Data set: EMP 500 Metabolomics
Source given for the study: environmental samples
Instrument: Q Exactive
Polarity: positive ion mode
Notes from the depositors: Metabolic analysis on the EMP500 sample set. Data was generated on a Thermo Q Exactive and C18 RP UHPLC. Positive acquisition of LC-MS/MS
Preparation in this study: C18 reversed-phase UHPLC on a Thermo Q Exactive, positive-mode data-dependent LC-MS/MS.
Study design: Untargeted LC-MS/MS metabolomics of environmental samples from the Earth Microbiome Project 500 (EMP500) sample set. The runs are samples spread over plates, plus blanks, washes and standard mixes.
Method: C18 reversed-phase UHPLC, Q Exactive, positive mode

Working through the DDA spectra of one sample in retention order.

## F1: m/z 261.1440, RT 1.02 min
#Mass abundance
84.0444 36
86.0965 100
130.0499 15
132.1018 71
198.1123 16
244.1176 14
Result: gamma-Glutamylleucine, C11H20N2O5, [M+H]+, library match (level 2). SMILES CC(C)CC(NC(=O)CCC(N)C(=O)O)C(=O)O Regioisomers cannot be ruled out by MS2.
Fragment ions: m/z 84.0444 C4H6NO+; m/z 86.0965 C5H12N+; m/z 130.0499 C5H8NO3+; m/z 132.1018 C6H14NO2+; m/z 198.1123 C10H16NO3+; m/z 244.1176 C11H18NO5+

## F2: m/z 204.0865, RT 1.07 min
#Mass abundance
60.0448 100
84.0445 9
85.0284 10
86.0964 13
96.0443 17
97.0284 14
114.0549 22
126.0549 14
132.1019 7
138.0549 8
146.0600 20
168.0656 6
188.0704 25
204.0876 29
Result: Ion formula C8H14NO5+; adduct and structure open. (p = 1.00).
Fragment ions: m/z 60.0448 C2H6NO+; m/z 84.0445 C4H6NO+; m/z 85.0284 C4H5O2+; m/z 86.0964 C5H12N+; m/z 96.0443 C5H6NO+; m/z 97.0284 C5H5O2+; m/z 114.0549 C5H8NO2+; m/z 126.0549 C6H8NO2+; m/z 132.1019 C6H14NO2+; m/z 138.0549 C7H8NO2+; m/z 168.0656 C8H10NO3+; m/z 204.0876 C8H14NO5+ precursor

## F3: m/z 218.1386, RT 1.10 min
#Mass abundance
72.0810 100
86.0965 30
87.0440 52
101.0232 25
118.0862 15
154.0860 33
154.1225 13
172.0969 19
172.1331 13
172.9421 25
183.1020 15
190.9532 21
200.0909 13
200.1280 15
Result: Ion formula C10H20NO4+; adduct and structure open. (p = 0.94).
Fragment ions: m/z 87.0440 C4H7O2+; m/z 101.0232 C4H5O3+; m/z 154.0860 C8H12NO2+; m/z 154.1225 C9H16NO+; m/z 172.0969 C8H14NO3+; m/z 172.1331 C9H18NO2+; m/z 183.1020 C10H15O3+; m/z 200.1280 C10H18NO3+
